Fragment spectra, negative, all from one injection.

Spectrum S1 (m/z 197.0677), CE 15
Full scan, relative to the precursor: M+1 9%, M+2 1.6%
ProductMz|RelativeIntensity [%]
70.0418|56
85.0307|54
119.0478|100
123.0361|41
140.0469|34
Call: Ion formula probably C7H9N4O3-. May be an in-source fragment. It comes off at 78 s.
Annotated peaks: 85.0307 = C4H5O2-; 140.0469 = C5H6N3O2- loss of C2H3NO

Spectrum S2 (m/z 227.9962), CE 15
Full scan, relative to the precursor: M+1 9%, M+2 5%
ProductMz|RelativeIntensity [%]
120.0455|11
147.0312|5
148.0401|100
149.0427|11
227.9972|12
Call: Ion C8H6NO5S-, likely [M-H]- of C8H7NO5S; structure open. It comes off at 80 s.
Annotated peaks: 120.0455 = C7H6NO-; 148.0401 = C8H6NO2- loss of SO3; 227.9972 = C8H6NO5S- (precursor)
Chance of each structure for C8H7NO5S [M-H]-: 0.22 (2-oxo-1,3-dihydroindol-5-yl) hydrogen sulfate, O=C1Cc2cc(OS(=O)(=O)O)ccc2N1; 0.07 (5-hydroxy-1H-indol-6-yl) hydrogen sulfate, O=S(=O)(O)Oc1cc2[nH]ccc2cc1O; 0.04 O=C1Cc2ccc(OS(=O)(=O)O)cc2N1 (in silico); 0.67 not listed

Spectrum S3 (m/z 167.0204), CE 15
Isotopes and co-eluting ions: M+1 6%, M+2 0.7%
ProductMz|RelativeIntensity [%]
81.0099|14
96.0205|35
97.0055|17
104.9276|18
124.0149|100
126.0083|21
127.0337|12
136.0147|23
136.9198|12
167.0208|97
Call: Ion formula C5H3N4O3-; adduct and structure open. It comes off at 60 s.
Annotated peaks: 81.0099 = C3HN2O- loss of C2H2N2O2; 96.0205 = C3H2N3O- loss of C2HNO2; 97.0055 = C3HN2O2- loss of C2H2N2O; 124.0149 = C4H2N3O2- loss of HNCO; 167.0208 = C5H3N4O3- (precursor)

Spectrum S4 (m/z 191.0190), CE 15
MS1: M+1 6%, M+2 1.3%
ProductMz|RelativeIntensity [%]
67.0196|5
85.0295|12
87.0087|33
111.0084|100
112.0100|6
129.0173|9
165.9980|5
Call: [M-H]-, C6H8O7, O=C(O)CC(O)(CC(=O)O)C(=O)O, Citric acid [level 2] Isomers are not excluded. Compound class: Organic acids and derivatives / Carboxylic acids and derivatives. It comes off at 63 s.
Annotated peaks: 85.0295 = C4H5O2-; 87.0087 = C3H3O3-; 111.0084 = C5H3O3- loss of CH4O4

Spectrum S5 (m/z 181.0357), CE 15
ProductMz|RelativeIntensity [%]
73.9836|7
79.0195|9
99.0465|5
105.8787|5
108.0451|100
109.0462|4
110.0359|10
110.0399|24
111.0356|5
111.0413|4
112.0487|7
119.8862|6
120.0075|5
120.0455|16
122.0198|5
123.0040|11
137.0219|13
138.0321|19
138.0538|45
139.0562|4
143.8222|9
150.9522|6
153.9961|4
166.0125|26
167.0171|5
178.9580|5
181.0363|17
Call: Ion formula C6H5N4O3-; adduct and structure open. Likely class: Imidazopyrimidines. It comes off at 91 s.
Annotated peaks: 110.0359 = C4H4N3O- loss of C2HNO2; 138.0321 = C5H4N3O2- loss of HNCO; 181.0363 = C6H5N4O3- (precursor)

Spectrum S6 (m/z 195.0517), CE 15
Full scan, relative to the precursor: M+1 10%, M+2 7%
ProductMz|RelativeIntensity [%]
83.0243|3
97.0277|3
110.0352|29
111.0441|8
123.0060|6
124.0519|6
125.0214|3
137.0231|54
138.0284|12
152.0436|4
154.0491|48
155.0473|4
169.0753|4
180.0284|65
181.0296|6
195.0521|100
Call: Ion formula C7H7N4O3-; adduct and structure open. Likely class: Imidazopyrimidines. It comes off at 107 s.
Annotated peaks: 83.0243 = C3H3N2O-; 110.0352 = C4H4N3O- loss of C3H3NO2; 124.0519 = C5H6N3O- loss of C2HNO2; 155.0473 = C6H7N2O3- loss of CN2; 195.0521 = C7H7N4O3- (precursor)

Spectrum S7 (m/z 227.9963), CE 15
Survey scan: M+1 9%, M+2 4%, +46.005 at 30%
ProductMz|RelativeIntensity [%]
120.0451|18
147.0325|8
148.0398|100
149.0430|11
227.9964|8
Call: Ion formula C8H6NO5S-; adduct and structure open. It comes off at 108 s.
Annotated peaks: 120.0451 = C7H6NO-; 148.0398 = C8H6NO2- loss of SO3; 227.9964 = C8H6NO5S- (precursor)

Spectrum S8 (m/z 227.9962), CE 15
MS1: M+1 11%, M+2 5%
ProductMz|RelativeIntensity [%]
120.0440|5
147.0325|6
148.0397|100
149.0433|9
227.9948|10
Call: Ion C8H6NO5S-, likely [M-H]- of C8H7NO5S; structure open. It comes off at 64 s.
Annotated peaks: 148.0397 = C8H6NO2- loss of SO3; 227.9948 = C8H6NO5S- (precursor)
Chance of each structure for C8H7NO5S [M-H]-: 0.22 (2-oxo-1,3-dihydroindol-5-yl) hydrogen sulfate, O=C1Cc2cc(OS(=O)(=O)O)ccc2N1; 0.07 (5-hydroxy-1H-indol-6-yl) hydrogen sulfate, O=S(=O)(O)Oc1cc2[nH]ccc2cc1O; 0.04 O=C1Cc2ccc(OS(=O)(=O)O)cc2N1 (in silico); 0.67 not listed

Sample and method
Mass spectrometer: Waters SYNAPT G2-S
